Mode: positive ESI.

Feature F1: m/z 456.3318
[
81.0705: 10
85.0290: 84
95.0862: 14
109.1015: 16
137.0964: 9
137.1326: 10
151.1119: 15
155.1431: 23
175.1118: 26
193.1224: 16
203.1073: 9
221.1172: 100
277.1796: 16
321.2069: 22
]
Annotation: Best ion formula, uncertain: C25H46NO6+. (p = 0.88). RT 10.8 min.
Fragment ions: 81.0705 C6H9+ | 85.0290 C4H5O2+ | 95.0862 C7H11+ | 109.1015 C8H13+ | 137.0964 C9H13O+ | 137.1326 C10H17+ | 151.1119 C10H15O+ | 155.1431 C10H19O+ | 175.1118 C12H15O+ | 193.1224 C12H17O2+ | 203.1073 C13H15O2+ | 221.1172 C13H17O3+

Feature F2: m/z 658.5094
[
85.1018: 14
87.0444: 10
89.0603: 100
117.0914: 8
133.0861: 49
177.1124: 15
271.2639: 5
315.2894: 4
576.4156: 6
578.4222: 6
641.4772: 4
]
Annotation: Composition C33H72NO11+; not identified further. Likely class: Organooxygen compounds. (p = 0.90). RT 12.2 min.
Fragment ions: 85.1018 C6H13+ | 87.0444 C4H7O2+ | 89.0603 C4H9O2+ | 117.0914 C6H13O2+ | 177.1124 C8H17O4+ | 271.2639 C17H35O2+ | 315.2894 C19H39O3+

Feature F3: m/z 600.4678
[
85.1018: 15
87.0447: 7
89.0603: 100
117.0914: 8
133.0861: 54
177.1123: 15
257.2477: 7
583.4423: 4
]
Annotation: Composition C30H66NO10+; not identified further. Likely class: Organooxygen compounds. (p = 1.00). RT 11.7 min.
Fragment ions: 85.1018 C6H13+ | 87.0447 C4H7O2+ | 89.0603 C4H9O2+ | 117.0914 C6H13O2+ | 177.1123 C8H17O4+ | 257.2477 C16H33O2+ | 583.4423 C30H63O10+

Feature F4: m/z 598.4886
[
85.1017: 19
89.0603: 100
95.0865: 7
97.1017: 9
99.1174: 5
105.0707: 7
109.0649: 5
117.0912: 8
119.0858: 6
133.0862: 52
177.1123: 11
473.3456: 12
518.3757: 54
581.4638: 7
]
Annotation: Likely formula C31H64O9 ([M+NH4]+, ion C31H68NO9+). (p = 0.98). RT 11.5 min.
Possible structures for C31H64O9 [M+NH4]+ (probability): CCCCCCCCCCCCCCCOCCOCCOCCOCCOCCOCCOCCOCCO 34% | CC(C)CCCC(C)CCCC(C)CCOCCOCCOCCOCCOCCOCCOCCOCCO 3% | other 63%
Fragment ions: 85.1017 C6H13+ | 95.0865 C7H11+ | 97.1017 C7H13+ | 99.1174 C7H15+ | 105.0707 C8H9+ | 109.0649 C7H9O+ | 117.0912 C6H13O2+ | 119.0858 C9H11+ | 581.4638 C31H65O9+

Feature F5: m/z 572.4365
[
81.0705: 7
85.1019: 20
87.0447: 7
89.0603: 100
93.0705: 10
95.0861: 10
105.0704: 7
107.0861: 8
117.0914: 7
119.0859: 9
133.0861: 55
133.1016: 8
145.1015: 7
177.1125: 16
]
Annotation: Likely formula C28H58O10 ([M+NH4]+, ion C28H62NO10+). Likely class: Organooxygen compounds. (p = 0.92). RT 10.3 min.
Possible structures for C28H58O10 [M+NH4]+ (probability): CCCCCCCCCCOCCOCCOCCOCCOCCOCCOCCOCCOCCO 46% | CC(C)CCCCCCCOCCOCCOCCOCCOCCOCCOCCOCCOCCO 5% | other 49%
Fragment ions: 81.0705 C6H9+ | 85.1019 C6H13+ | 87.0447 C4H7O2+ | 89.0603 C4H9O2+ | 93.0705 C7H9+ | 95.0861 C7H11+ | 105.0704 C8H9+ | 107.0861 C8H11+ | 117.0914 C6H13O2+ | 119.0859 C9H11+ | 177.1125 C8H17O4+

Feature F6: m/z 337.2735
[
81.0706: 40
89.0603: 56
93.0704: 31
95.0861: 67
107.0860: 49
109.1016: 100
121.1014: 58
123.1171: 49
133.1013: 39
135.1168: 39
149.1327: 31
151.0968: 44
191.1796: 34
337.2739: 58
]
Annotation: Composition C21H37O3+; not identified further. (p = 0.98). RT 10.6 min.
Fragment ions: 81.0706 C6H9+ | 93.0704 C7H9+ | 95.0861 C7H11+ | 107.0860 C8H11+ | 109.1016 C8H13+ | 121.1014 C9H13+ | 123.1171 C9H15+ | 135.1168 C10H15+ | 149.1327 C11H17+ | 191.1796 C14H23+ | 337.2739 precursor

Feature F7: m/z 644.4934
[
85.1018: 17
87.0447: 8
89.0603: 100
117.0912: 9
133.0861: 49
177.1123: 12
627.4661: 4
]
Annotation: Composition C32H70NO11+; not identified further. Likely class: Organooxygen compounds. (p = 0.99). RT 11.7 min.
Fragment ions: 85.1018 C6H13+ | 87.0447 C4H7O2+ | 89.0603 C4H9O2+ | 117.0912 C6H13O2+ | 177.1123 C8H17O4+

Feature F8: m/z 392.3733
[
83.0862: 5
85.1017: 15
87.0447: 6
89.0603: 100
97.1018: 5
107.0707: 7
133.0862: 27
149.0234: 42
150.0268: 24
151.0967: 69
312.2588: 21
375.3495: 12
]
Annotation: Likely formula C22H46O4 ([M+NH4]+, ion C22H50NO4+). (p = 0.90). RT 11.9 min.
Possible structures for C22H46O4 [M+NH4]+ (probability): 2-[2-(2-hexadecoxyethoxy)ethoxy]ethanol, CCCCCCCCCCCCCCCCOCCOCCOCCO 52% | 2-[2-[2-(2-hexyldecoxy)ethoxy]ethoxy]ethanol, CCCCCCCCC(CCCCCC)COCCOCCOCCO 4% | CC(C)CCCCCCCCCCCCCOCCOCCOCCO (in silico) 3% | other 41%
Fragment ions: 83.0862 C6H11+ | 85.1017 C6H13+ | 87.0447 C4H7O2+ | 97.1018 C7H13+ | 107.0707 C4H11O3+ | 151.0967 C6H15O4+ | 375.3495 C22H47O4+

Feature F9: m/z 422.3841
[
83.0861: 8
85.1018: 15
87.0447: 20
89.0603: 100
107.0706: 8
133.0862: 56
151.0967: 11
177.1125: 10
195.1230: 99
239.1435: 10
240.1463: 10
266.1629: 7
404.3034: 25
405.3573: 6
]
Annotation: Likely formula C23H48O5 ([M+NH4]+, ion C23H52NO5+). Likely class: Organooxygen compounds. (p = 0.94). RT 11.5 min.
Possible structures for C23H48O5 [M+NH4]+ (probability): 2-[2-[2-(2-pentadecoxyethoxy)ethoxy]ethoxy]ethanol, CCCCCCCCCCCCCCCOCCOCCOCCOCCO 52% | other 48%
Fragment ions: 83.0861 C6H11+ | 85.1018 C6H13+ | 87.0447 C4H7O2+ | 107.0706 C4H11O3+ | 151.0967 C6H15O4+ | 195.1230 C8H19O5+

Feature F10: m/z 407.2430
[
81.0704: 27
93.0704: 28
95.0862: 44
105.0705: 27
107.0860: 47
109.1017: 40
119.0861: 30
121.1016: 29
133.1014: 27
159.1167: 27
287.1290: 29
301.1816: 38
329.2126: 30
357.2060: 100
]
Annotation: Likely formula C23H34O6 ([M+H]+, ion C23H35O6+). (p = 0.90). RT 9.9 min.
Fragment ions: 81.0704 C6H9+ | 93.0704 C7H9+ | 95.0862 C7H11+ | 105.0705 C8H9+ | 107.0860 C8H11+ | 109.1017 C8H13+ | 119.0861 C9H11+ | 121.1016 C9H13+ | 159.1167 C12H15+ | 301.1816 C19H25O3+ | 329.2126 C21H29O3+ | 357.2060 C22H29O4+

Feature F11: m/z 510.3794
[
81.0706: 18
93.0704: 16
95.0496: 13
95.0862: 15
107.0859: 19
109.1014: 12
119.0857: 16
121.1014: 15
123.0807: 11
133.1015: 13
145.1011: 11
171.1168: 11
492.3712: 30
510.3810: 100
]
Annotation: Best formula C29H51NO6 as [M+H]+; not identified further. RT 9.8 min.
Fragment ions: 81.0706 C6H9+ | 93.0704 C7H9+ | 95.0496 C6H7O+ | 95.0862 C7H11+ | 107.0859 C8H11+ | 109.1014 C8H13+ | 119.0857 C9H11+ | 121.1014 C9H13+ | 123.0807 C8H11O+ | 171.1168 C13H15+ | 492.3712 C29H50NO5+ | 510.3810 precursor

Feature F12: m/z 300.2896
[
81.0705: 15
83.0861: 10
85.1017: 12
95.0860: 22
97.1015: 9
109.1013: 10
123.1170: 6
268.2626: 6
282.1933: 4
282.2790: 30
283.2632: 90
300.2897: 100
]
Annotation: Composition C18H38NO2+; not identified further. Likely class: Organonitrogen compounds. (p = 1.00). RT 11.0 min.
Fragment ions: 81.0705 C6H9+ | 83.0861 C6H11+ | 85.1017 C6H13+ | 95.0860 C7H11+ | 97.1015 C7H13+ | 109.1013 C8H13+ | 123.1170 C9H15+ | 283.2632 C18H35O2+ | 300.2897 precursor

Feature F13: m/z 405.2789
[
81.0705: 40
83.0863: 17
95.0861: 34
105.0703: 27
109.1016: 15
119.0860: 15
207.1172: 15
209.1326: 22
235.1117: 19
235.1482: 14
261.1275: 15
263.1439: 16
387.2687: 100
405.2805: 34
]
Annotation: Composition C28H37O2+; not identified further. (p = 0.97). RT 11.2 min.
Fragment ions: 81.0705 C6H9+ | 83.0863 C6H11+ | 95.0861 C7H11+ | 105.0703 C8H9+ | 109.1016 C8H13+ | 119.0860 C9H11+ | 207.1172 C16H15+ | 209.1326 C16H17+ | 235.1117 C17H15O+ | 235.1482 C18H19+ | 261.1275 C19H17O+ | 263.1439 C19H19O+ | 387.2687 C28H35O+ | 405.2805 precursor

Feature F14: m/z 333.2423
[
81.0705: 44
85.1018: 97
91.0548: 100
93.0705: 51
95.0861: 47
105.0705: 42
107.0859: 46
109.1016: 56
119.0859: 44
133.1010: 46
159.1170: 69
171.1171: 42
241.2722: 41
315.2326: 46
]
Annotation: Likely formula C21H32O3 ([M+H]+, ion C21H33O3+). (p = 0.77). RT 10.5 min.
Fragment ions: 81.0705 C6H9+ | 85.1018 C6H13+ | 91.0548 C7H7+ | 93.0705 C7H9+ | 95.0861 C7H11+ | 105.0705 C8H9+ | 107.0859 C8H11+ | 109.1016 C8H13+ | 119.0859 C9H11+ | 159.1170 C12H15+ | 171.1171 C13H15+ | 315.2326 C21H31O2+

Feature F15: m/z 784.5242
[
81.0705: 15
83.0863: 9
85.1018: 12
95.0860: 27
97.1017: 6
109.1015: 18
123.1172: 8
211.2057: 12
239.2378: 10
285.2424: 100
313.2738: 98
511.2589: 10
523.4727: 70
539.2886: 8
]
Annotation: Head-group and chain ions give sulfoquinovosyldiacylglycerol: SQDG 14:0_16:0, C39H74O12S, [M+NH4]+. The spectrum gives chain length, not branching or attachment site. RT 13.0 min.
Fragment ions: 81.0705 C6H9+ | 83.0863 C6H11+ | 85.1018 C6H13+ | 95.0860 C7H11+ | 97.1017 C7H13+ | 109.1015 C8H13+ | 123.1172 C9H15+ | 211.2057 C14H27O+ | 239.2378 C16H31O+ | 285.2424 C17H33O3+ | 313.2738 C19H37O3+ | 511.2589 C23H43O10S+ | 523.4727 C33H63O4+ | 539.2886 C25H47O10S+

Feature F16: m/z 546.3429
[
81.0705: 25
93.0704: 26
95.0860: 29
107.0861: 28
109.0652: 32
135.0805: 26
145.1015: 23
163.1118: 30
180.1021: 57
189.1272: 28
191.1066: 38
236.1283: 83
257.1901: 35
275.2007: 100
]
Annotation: Composition C31H48NO7+; not identified further. (p = 0.96). RT 10.4 min.
Fragment ions: 81.0705 C6H9+ | 93.0704 C7H9+ | 95.0860 C7H11+ | 107.0861 C8H11+ | 109.0652 C7H9O+ | 135.0805 C9H11O+ | 163.1118 C11H15O+ | 180.1021 C10H14NO2+ | 189.1272 C13H17O+ | 191.1066 C12H15O2+ | 236.1283 C13H18NO3+ | 257.1901 C18H25O+ | 275.2007 C18H27O2+

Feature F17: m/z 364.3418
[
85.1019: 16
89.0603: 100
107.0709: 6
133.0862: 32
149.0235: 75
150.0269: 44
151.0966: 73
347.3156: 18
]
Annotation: Likely formula C20H42O4 ([M+NH4]+, ion C20H46NO4+). Likely class: Organooxygen compounds. (p = 0.93). RT 11.4 min.
Possible structures for C20H42O4 [M+NH4]+ (probability): 2-[2-(2-tetradecoxyethoxy)ethoxy]ethanol, CCCCCCCCCCCCCCOCCOCCOCCO 30% | other 70%
Fragment ions: 85.1019 C6H13+ | 107.0709 C4H11O3+ | 151.0966 C6H15O4+ | 347.3156 C20H43O4+

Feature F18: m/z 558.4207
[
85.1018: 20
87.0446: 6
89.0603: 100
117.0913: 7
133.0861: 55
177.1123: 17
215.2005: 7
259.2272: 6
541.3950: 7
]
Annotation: Level 3: related to the [M+NH4]+ ion of Polidocanol, CCCCCCCCCCCCOCCOCCOCCOCCOCCOCCOCCOCCOCCO, with -C3H6 (-42.0470 Da). (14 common, 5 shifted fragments) Formula C27H56O10, [M+NH4]+. The formula is firmer than the structure. RT 10.0 min.
Fragment ions: 85.1018 C6H13+ | 87.0446 C4H7O2+ | 89.0603 C4H9O2+ | 117.0913 C6H13O2+ | 177.1123 C8H17O4+ | 215.2005 C13H27O2+ | 259.2272 C15H31O3+ | 541.3950 C27H57O10+

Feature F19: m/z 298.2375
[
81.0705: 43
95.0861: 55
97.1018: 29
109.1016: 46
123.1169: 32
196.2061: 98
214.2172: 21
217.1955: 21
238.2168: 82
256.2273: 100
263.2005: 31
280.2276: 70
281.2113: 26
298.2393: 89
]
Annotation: Composition C17H32NO3+; not identified further. (p = 1.00). RT 10.1 min.
Fragment ions: 81.0705 C6H9+ | 95.0861 C7H11+ | 97.1018 C7H13+ | 109.1016 C8H13+ | 123.1169 C9H15+ | 196.2061 C13H26N+ | 214.2172 C13H28NO+ | 217.1955 C16H25+ | 238.2168 C15H28NO+ | 256.2273 C15H30NO2+ | 263.2005 C17H27O2+ | 280.2276 C17H30NO2+ | 281.2113 C17H29O3+ | 298.2393 precursor

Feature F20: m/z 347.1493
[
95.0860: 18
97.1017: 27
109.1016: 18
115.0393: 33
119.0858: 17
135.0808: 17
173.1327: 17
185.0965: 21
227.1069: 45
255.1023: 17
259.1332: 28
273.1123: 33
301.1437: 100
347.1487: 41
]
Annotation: Likely formula C19H22O6 ([M+H]+, ion C19H23O6+). (p = 0.86). RT 9.8 min.
Fragment ions: 95.0860 C7H11+ | 97.1017 C7H13+ | 109.1016 C8H13+ | 115.0393 C5H7O3+ | 119.0858 C9H11+ | 135.0808 C9H11O+ | 173.1327 C13H17+ | 185.0965 C13H13O+ | 227.1069 C15H15O2+ | 255.1023 C16H15O3+ | 259.1332 C16H19O3+ | 273.1123 C16H17O4+ | 301.1437 C18H21O4+ | 347.1487 precursor

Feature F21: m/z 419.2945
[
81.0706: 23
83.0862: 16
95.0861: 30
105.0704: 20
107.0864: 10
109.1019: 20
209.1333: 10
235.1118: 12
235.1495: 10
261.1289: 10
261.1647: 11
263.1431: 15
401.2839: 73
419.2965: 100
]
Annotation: Composition C29H39O2+; not identified further. (p = 0.91). RT 11.3 min.
Fragment ions: 81.0706 C6H9+ | 83.0862 C6H11+ | 95.0861 C7H11+ | 105.0704 C8H9+ | 107.0864 C8H11+ | 109.1019 C8H13+ | 209.1333 C16H17+ | 235.1118 C17H15O+ | 235.1495 C18H19+ | 261.1289 C19H17O+ | 261.1647 C20H21+ | 263.1431 C19H19O+ | 401.2839 C29H37O+ | 419.2965 precursor

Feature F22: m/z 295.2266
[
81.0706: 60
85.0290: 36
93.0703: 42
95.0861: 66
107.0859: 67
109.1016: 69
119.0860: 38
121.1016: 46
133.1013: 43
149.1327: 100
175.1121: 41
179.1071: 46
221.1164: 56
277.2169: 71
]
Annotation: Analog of FA 18:4; mass difference +18.0106, +H2O. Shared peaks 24, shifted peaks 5. That gives C18H31O3+. The scaffold is a hypothesis. RT 10.1 min.
Fragment ions: 81.0706 C6H9+ | 93.0703 C7H9+ | 95.0861 C7H11+ | 107.0859 C8H11+ | 109.1016 C8H13+ | 119.0860 C9H11+ | 121.1016 C9H13+ | 149.1327 C11H17+ | 179.1071 C11H15O2+ | 277.2169 C18H29O2+

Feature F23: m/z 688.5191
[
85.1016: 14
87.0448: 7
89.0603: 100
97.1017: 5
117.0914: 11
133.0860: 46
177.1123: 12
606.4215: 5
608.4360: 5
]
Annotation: Likely formula C34H70O12 ([M+NH4]+, ion C34H74NO12+). Likely class: Organooxygen compounds. (p = 0.97). RT 11.7 min.
Possible structures for C34H70O12 [M+NH4]+ (probability): CCCCCCCCCCCCOCCOCCOCCOCCOCCOCCOCCOCCOCCOCCOCCO 30% | CCCCCCCCCCOCC(C)OCC(C)OCCOCCOCCOCCOCCOCCOCCOCCOCCO (in silico) 6% | other 64%
Fragment ions: 85.1016 C6H13+ | 87.0448 C4H7O2+ | 89.0603 C4H9O2+ | 97.1017 C7H13+ | 117.0914 C6H13O2+ | 177.1123 C8H17O4+

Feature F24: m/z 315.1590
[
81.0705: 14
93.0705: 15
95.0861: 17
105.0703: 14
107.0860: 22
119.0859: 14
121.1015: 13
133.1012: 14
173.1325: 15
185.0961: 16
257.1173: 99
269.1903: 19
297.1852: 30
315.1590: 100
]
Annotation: Composition C19H23O4+; not identified further. (p = 0.99). RT 10.1 min.
Fragment ions: 81.0705 C6H9+ | 93.0705 C7H9+ | 95.0861 C7H11+ | 105.0703 C8H9+ | 107.0860 C8H11+ | 119.0859 C9H11+ | 121.1015 C9H13+ | 173.1325 C13H17+ | 185.0961 C13H13O+ | 257.1173 C16H17O3+ | 315.1590 precursor

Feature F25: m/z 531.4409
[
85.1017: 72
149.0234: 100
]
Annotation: Composition C34H59O4+; not identified further. Likely class: Benzene and substituted derivatives. (p = 0.94). RT 12.6 min.
Fragment ions: 85.1017 C6H13+ | 149.0234 C8H5O3+

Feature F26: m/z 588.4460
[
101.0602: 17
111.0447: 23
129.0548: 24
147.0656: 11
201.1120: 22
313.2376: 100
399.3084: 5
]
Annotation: Likely formula C32H58O8 ([M+NH4]+, ion C32H62NO8+). (p = 0.97). RT 11.9 min.
Fragment ions: 101.0602 C5H9O2+ | 111.0447 C6H7O2+ | 129.0548 C6H9O3+ | 147.0656 C6H11O4+ | 201.1120 C10H17O4+ | 313.2376 C18H33O4+

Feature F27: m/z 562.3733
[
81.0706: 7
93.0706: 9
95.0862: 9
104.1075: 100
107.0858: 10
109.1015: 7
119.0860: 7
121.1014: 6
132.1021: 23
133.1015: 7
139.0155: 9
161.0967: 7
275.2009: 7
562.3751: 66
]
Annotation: Composition C32H52NO7+; not identified further. (p = 1.00). RT 10.0 min.
Fragment ions: 81.0706 C6H9+ | 93.0706 C7H9+ | 95.0862 C7H11+ | 104.1075 C5H14NO+ | 107.0858 C8H11+ | 109.1015 C8H13+ | 119.0860 C9H11+ | 121.1014 C9H13+ | 132.1021 C6H14NO2+ | 161.0967 C11H13O+ | 275.2009 C18H27O2+ | 562.3751 precursor

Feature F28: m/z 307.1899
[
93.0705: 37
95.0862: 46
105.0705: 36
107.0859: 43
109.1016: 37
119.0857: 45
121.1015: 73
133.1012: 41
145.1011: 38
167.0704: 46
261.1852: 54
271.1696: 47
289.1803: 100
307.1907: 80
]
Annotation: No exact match. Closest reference: 12,15-dihydroxy-7-methyl-8-oxabicyclo[11.3.0]hexadeca-2,10-dien-9-one, CC1CCCC=CC2CC(O)CC2C(O)C=CC(=O)O1 ([M+H-H2O]+ 263.1642), shifted by +44.0262 (+C2H4O). 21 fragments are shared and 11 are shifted. Ion formula C18H27O4+. The formula is firmer than the structure. RT 9.6 min.
Fragment ions: 93.0705 C7H9+ | 95.0862 C7H11+ | 105.0705 C8H9+ | 107.0859 C8H11+ | 109.1016 C8H13+ | 119.0857 C9H11+ | 121.1015 C9H13+ | 261.1852 C17H25O2+ | 271.1696 C18H23O2+ | 289.1803 C18H25O3+ | 307.1907 precursor

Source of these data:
Source given for the study: environmental samples
Acquired on: Q Exactive
Study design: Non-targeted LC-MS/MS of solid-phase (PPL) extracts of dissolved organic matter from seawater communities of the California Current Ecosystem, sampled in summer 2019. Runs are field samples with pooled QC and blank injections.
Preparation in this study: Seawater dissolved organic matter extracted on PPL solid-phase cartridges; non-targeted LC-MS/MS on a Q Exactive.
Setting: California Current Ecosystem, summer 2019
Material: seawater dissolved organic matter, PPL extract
Extract: PPL solid-phase extraction
Study: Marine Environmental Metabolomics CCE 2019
